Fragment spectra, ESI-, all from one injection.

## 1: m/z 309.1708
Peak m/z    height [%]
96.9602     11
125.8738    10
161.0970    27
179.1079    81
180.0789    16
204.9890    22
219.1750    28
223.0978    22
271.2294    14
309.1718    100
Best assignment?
Tentative composition C17H25O5-. It comes off at 69 s. Energy setting: 57.
Peak formulas, by exact mass: 309.1718 precursor; 223.0978 C12H15O4- (loss of C5H10O); 219.1750 C15H23O- (loss of C2H2O4); 180.0789 C10H12O3-•; 179.1079 C11H15O2- (loss of C6H10O3); 161.0970 C11H13O- (loss of C6H12O4)

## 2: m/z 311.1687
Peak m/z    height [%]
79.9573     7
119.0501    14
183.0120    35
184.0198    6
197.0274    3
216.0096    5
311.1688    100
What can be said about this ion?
Ion formula C17H27O3S-; adduct and structure open. Class: Benzene and substituted derivatives. It comes off at 81 s. Energy setting: 57.
Peak formulas, by exact mass: 311.1688 precursor; 197.0274 C9H9O3S- (loss of C8H18); 184.0198 C8H8O3S-•; 183.0120 C8H7O3S- (loss of C9H20); 119.0501 C8H7O- (loss of C9H20O2S)

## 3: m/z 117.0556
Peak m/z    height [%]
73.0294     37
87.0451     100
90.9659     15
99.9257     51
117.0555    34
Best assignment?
Ion formula C5H9O3-; adduct and structure open. Class: Organooxygen compounds. It comes off at 82 s. Energy setting: 57.
Peak formulas, by exact mass: 117.0555 precursor; 87.0451 C4H7O2- (loss of CH2O); 73.0294 C3H5O2- (loss of C2H4O)

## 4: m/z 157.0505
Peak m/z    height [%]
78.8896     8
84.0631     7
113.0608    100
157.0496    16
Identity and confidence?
Likely formula C7H10O4 ([M-H]-, ion C7H9O4-). It comes off at 86 s. Energy setting: 57.
Peak formulas, by exact mass: 157.0496 precursor; 113.0608 C6H9O2- (loss of CO2)
Candidates for C7H10O4 [M-H]-, with the chance of each: 1,3-dimethylcyclopropane-1,2-dicarboxylic acid, CC1C(C(=O)O)C1(C)C(=O)O 0.07; 2-ethylpent-2-enedioic acid, CCC(=CCC(=O)O)C(=O)O 0.06; none of these 0.87

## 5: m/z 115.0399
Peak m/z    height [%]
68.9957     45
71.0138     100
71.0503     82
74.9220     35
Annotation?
Likely formula C5H8O3 ([M-H]-, ion C5H7O3-). It comes off at 87 s. Energy setting: 57.
Peak formulas, by exact mass: 71.0503 C4H7O- (loss of CO2); 71.0138 C3H3O2- (loss of C2H4O)

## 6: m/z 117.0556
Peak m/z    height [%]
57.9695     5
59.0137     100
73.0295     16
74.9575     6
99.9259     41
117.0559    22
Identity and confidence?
Ion formula C5H9O3-; adduct and structure open. It comes off at 87 s. Energy setting: 57.
Peak formulas, by exact mass: 117.0559 precursor; 73.0295 C3H5O2- (loss of C2H4O); 59.0137 C2H3O2- (loss of C3H6O)

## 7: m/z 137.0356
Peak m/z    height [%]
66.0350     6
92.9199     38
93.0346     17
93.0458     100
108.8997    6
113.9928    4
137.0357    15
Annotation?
Likely formula C6H6N2O2 ([M-H]-, ion C6H5N2O2-). It comes off at 91 s. Energy setting: 57.
Peak formulas, by exact mass: 137.0357 precursor; 93.0458 C5H5N2- (loss of CO2); 66.0350 C4H4N- (loss of C2HNO2)
Candidates for C6H6N2O2 [M-H]-, with the chance of each: Urocanic acid, O=C(O)C=Cc1cnc[nH]1 0.17; 1H-1,3-diazepine-7-carboxylic acid, O=C(O)C1=CC=CN=CN1 0.04; 2-aminonicotinic acid, Nc1ncccc1C(=O)O 0.03; none of these 0.76

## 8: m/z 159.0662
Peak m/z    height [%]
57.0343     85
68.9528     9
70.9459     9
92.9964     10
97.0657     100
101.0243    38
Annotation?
Ion formula C7H11O4-; adduct and structure open. It comes off at 91 s. Energy setting: 57.
Peak formulas, by exact mass: 101.0243 C4H5O3- (loss of C3H6O); 97.0657 C6H9O- (loss of CH2O3); 57.0343 C3H5O- (loss of C4H6O3)

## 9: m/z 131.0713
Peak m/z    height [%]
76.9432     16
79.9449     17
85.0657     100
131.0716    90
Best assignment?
Ion formula C6H11O3-; adduct and structure open. It comes off at 92 s. Energy setting: 57.
Peak formulas, by exact mass: 131.0716 precursor; 85.0657 C5H9O- (loss of CH2O2)

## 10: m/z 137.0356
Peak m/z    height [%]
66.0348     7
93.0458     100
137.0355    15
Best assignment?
Likely formula C6H6N2O2 ([M-H]-, ion C6H5N2O2-). It comes off at 95 s. Energy setting: 57.
Peak formulas, by exact mass: 137.0355 precursor; 93.0458 C5H5N2- (loss of CO2); 66.0348 C4H4N- (loss of C2HNO2)
Candidates for C6H6N2O2 [M-H]-, with the chance of each: Urocanic acid, O=C(O)C=Cc1cnc[nH]1 0.22; 2-aminonicotinic acid, Nc1ncccc1C(=O)O 0.06; 2-(2H-pyrimidin-5-ylidene)acetic acid, O=C(O)C=C1C=NCN=C1 0.05; 1H-1,4-diazepine-2-carboxylic acid, O=C(O)C1=CN=CC=CN1 0.04; none of these 0.63

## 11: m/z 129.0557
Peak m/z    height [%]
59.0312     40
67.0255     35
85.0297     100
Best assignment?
Ion formula C6H9O3-; adduct and structure open. It comes off at 96 s. Energy setting: 57.
Peak formulas, by exact mass: 85.0297 C4H5O2- (loss of C2H4O)

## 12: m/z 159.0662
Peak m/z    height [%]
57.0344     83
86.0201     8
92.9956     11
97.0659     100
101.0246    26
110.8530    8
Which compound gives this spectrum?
Ion formula C7H11O4-; adduct and structure open. It comes off at 96 s. Energy setting: 57.
Peak formulas, by exact mass: 101.0246 C4H5O3- (loss of C3H6O); 97.0659 C6H9O- (loss of CH2O3); 57.0344 C3H5O- (loss of C4H6O3)

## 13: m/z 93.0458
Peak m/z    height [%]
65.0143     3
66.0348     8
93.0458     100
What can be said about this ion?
Likely formula C5H6N2 ([M-H]-, ion C5H5N2-). It comes off at 97 s. Energy setting: 57.
Peak formulas, by exact mass: 93.0458 precursor; 66.0348 C4H4N- (loss of HCN); 65.0143 C3HN2- (loss of C2H4)

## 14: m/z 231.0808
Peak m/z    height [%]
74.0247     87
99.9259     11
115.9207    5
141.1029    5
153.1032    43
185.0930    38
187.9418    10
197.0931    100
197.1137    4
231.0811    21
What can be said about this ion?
Likely formula C9H16N2O3S ([M-H]-, ion C9H15N2O3S-). Class: Carboxylic acids and derivatives. It comes off at 97 s. Energy setting: 57.
Peak formulas, by exact mass: 231.0811 precursor; 197.0931 C9H13N2O3- (loss of H2S); 185.0930 C8H13N2O3- (loss of CH2S); 153.1032 C8H13N2O- (loss of CH2O2S); 141.1029 C7H13N2O- (loss of C2H2O2S); 74.0247 C2H4NO2- (loss of C7H11NOS)
Candidates for C9H16N2O3S [M-H]-, with the chance of each: CCCC1NC(C(=O)NCC(=O)O)CS1 (in silico) 0.09; CC(C)C1NC(C(=O)NCC(=O)O)CS1 (in silico) 0.05; none of these 0.86

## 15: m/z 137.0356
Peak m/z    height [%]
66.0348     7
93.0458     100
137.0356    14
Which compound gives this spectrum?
Likely formula C6H6N2O2 ([M-H]-, ion C6H5N2O2-). It comes off at 104 s. Energy setting: 57.
Peak formulas, by exact mass: 137.0356 precursor; 93.0458 C5H5N2- (loss of CO2); 66.0348 C4H4N- (loss of C2HNO2)
Candidates for C6H6N2O2 [M-H]-, with the chance of each: 2-aminonicotinic acid, Nc1ncccc1C(=O)O 0.31; Urocanic acid, O=C(O)C=Cc1cnc[nH]1 0.09; 6-aminonicotinic acid, Nc1ccc(C(=O)O)cn1 0.06; none of these 0.54

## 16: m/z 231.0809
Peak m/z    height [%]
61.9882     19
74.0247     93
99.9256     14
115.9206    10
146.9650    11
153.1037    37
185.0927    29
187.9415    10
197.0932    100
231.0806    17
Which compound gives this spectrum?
Ion formula C9H15N2O3S-; adduct and structure open. It comes off at 107 s. Energy setting: 57.
Peak formulas, by exact mass: 231.0806 precursor; 197.0932 C9H13N2O3- (loss of H2S); 185.0927 C8H13N2O3- (loss of CH2S); 153.1037 C8H13N2O- (loss of CH2O2S); 74.0247 C2H4NO2- (loss of C7H11NOS)

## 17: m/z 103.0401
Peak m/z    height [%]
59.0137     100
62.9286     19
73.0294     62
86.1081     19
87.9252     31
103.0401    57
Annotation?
Ion formula C4H7O3-; adduct and structure open. It comes off at 108 s. Energy setting: 57.
Peak formulas, by exact mass: 103.0401 precursor; 73.0294 C3H5O2- (loss of CH2O); 59.0137 C2H3O2- (loss of C2H4O)

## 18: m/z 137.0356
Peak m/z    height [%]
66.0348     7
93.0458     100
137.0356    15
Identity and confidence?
Likely formula C6H6N2O2 ([M-H]-, ion C6H5N2O2-). It comes off at 108 s. Energy setting: 57.
Peak formulas, by exact mass: 137.0356 precursor; 93.0458 C5H5N2- (loss of CO2); 66.0348 C4H4N- (loss of C2HNO2)
Candidates for C6H6N2O2 [M-H]-, with the chance of each: 2-aminonicotinic acid, Nc1ncccc1C(=O)O 0.31; Urocanic acid, O=C(O)C=Cc1cnc[nH]1 0.09; 6-aminonicotinic acid, Nc1ccc(C(=O)O)cn1 0.06; none of these 0.54

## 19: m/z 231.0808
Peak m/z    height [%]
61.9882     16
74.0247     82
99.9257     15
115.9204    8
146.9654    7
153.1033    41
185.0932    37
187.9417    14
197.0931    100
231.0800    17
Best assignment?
Ion formula C9H15N2O3S-; adduct and structure open. Class: Carboxylic acids and derivatives. It comes off at 111 s. Energy setting: 57.
Peak formulas, by exact mass: 231.0800 precursor; 197.0931 C9H13N2O3- (loss of H2S); 185.0932 C8H13N2O3- (loss of CH2S); 153.1033 C8H13N2O- (loss of CH2O2S); 74.0247 C2H4NO2- (loss of C7H11NOS)

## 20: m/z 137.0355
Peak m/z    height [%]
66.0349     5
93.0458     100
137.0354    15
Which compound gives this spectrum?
Likely formula C6H6N2O2 ([M-H]-, ion C6H5N2O2-). It comes off at 113 s. Energy setting: 57.
Peak formulas, by exact mass: 137.0354 precursor; 93.0458 C5H5N2- (loss of CO2); 66.0349 C4H4N- (loss of C2HNO2)
Candidates for C6H6N2O2 [M-H]-, with the chance of each: 2-aminonicotinic acid, Nc1ncccc1C(=O)O 0.31; 6-aminonicotinic acid, Nc1ccc(C(=O)O)cn1 0.06; Urocanic acid, O=C(O)C=Cc1cnc[nH]1 0.05; none of these 0.58

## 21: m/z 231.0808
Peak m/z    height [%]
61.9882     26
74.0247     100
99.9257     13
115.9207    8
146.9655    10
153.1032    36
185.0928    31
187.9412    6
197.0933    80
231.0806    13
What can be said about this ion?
Ion formula C9H15N2O3S-; adduct and structure open. Class: Carboxylic acids and derivatives. It comes off at 116 s. Energy setting: 57.
Peak formulas, by exact mass: 231.0806 precursor; 197.0933 C9H13N2O3- (loss of H2S); 185.0928 C8H13N2O3- (loss of CH2S); 153.1032 C8H13N2O- (loss of CH2O2S); 74.0247 C2H4NO2- (loss of C7H11NOS)

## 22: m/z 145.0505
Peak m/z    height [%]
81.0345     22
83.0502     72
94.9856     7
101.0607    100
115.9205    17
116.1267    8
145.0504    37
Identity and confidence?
Ion formula C6H9O4-; adduct and structure open. Class: Fatty Acyls. It comes off at 119 s. Energy setting: 57.
Peak formulas, by exact mass: 145.0504 precursor; 101.0607 C5H9O2- (loss of CO2); 83.0502 C5H7O- (loss of CH2O3); 81.0345 C5H5O- (loss of CH2O2 + H2O)

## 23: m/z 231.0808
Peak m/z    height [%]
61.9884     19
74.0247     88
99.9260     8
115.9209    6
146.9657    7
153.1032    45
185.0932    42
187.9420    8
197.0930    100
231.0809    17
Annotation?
Ion formula C9H15N2O3S-; adduct and structure open. Class: Carboxylic acids and derivatives. It comes off at 120 s. Energy setting: 57.
Peak formulas, by exact mass: 231.0809 precursor; 197.0930 C9H13N2O3- (loss of H2S); 185.0932 C8H13N2O3- (loss of CH2S); 153.1032 C8H13N2O- (loss of CH2O2S); 74.0247 C2H4NO2- (loss of C7H11NOS)

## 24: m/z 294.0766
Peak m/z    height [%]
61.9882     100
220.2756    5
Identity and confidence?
Ion formula C9H16N3O6S-; adduct and structure open. It comes off at 123 s. Energy setting: 57.

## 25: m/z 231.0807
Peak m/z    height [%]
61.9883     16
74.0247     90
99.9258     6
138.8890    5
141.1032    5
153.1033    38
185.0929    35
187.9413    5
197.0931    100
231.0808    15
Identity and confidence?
Ion formula C9H15N2O3S-; adduct and structure open. Class: Carboxylic acids and derivatives. It comes off at 125 s. Energy setting: 57.
Peak formulas, by exact mass: 231.0808 precursor; 197.0931 C9H13N2O3- (loss of H2S); 185.0929 C8H13N2O3- (loss of CH2S); 153.1033 C8H13N2O- (loss of CH2O2S); 141.1032 C7H13N2O- (loss of C2H2O2S); 74.0247 C2H4NO2- (loss of C7H11NOS)

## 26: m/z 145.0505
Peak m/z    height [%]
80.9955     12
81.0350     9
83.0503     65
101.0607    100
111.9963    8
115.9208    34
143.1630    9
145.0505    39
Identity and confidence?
Ion formula C6H9O4-; adduct and structure open. Class: Fatty Acyls. It comes off at 128 s. Energy setting: 57.
Peak formulas, by exact mass: 145.0505 precursor; 101.0607 C5H9O2- (loss of CO2); 83.0503 C5H7O- (loss of CH2O3); 81.0350 C5H5O- (loss of CH2O2 + H2O)

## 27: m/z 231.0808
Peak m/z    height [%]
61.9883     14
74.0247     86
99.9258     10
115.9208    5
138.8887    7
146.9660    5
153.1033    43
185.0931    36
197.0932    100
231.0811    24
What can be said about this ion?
Ion formula C9H15N2O3S-; adduct and structure open. It comes off at 130 s. Energy setting: 57.
Peak formulas, by exact mass: 231.0811 precursor; 197.0932 C9H13N2O3- (loss of H2S); 185.0931 C8H13N2O3- (loss of CH2S); 153.1033 C8H13N2O- (loss of CH2O2S); 74.0247 C2H4NO2- (loss of C7H11NOS)

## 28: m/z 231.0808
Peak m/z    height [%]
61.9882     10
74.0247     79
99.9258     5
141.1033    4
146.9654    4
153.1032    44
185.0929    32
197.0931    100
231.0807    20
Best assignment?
Likely formula C9H16N2O3S ([M-H]-, ion C9H15N2O3S-). Class: Carboxylic acids and derivatives. It comes off at 134 s. Energy setting: 57.
Peak formulas, by exact mass: 231.0807 precursor; 197.0931 C9H13N2O3- (loss of H2S); 185.0929 C8H13N2O3- (loss of CH2S); 153.1032 C8H13N2O- (loss of CH2O2S); 141.1033 C7H13N2O- (loss of C2H2O2S); 74.0247 C2H4NO2- (loss of C7H11NOS)
Candidates for C9H16N2O3S [M-H]-, with the chance of each: CCCC1NC(C(=O)NCC(=O)O)CS1 (in silico) 0.09; CC(C)C1NC(C(=O)NCC(=O)O)CS1 (in silico) 0.05; none of these 0.86

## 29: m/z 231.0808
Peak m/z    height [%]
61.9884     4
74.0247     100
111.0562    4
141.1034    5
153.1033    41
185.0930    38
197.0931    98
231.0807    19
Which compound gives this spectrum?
Ion formula C9H15N2O3S-; adduct and structure open. Class: Carboxylic acids and derivatives. It comes off at 139 s. Energy setting: 57.
Peak formulas, by exact mass: 231.0807 precursor; 197.0931 C9H13N2O3- (loss of H2S); 185.0930 C8H13N2O3- (loss of CH2S); 153.1033 C8H13N2O- (loss of CH2O2S); 141.1034 C7H13N2O- (loss of C2H2O2S); 111.0562 C5H7N2O- (loss of C4H8O2S); 74.0247 C2H4NO2- (loss of C7H11NOS)

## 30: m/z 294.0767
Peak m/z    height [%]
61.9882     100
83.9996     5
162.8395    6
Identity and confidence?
Ion formula C9H16N3O6S-; adduct and structure open. It comes off at 141 s. Energy setting: 57.

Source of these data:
Source: Homo sapiens; Rickettsia parkeri
Acquired on: Thermo Q Exactive HF hybrid Orbitrap
Time: 4 days
Treatment: Rickettsia parkeri infection
Material: A549 cells
Strain: A549
Run details: genotype: Rickettsia parkeri & human
Project: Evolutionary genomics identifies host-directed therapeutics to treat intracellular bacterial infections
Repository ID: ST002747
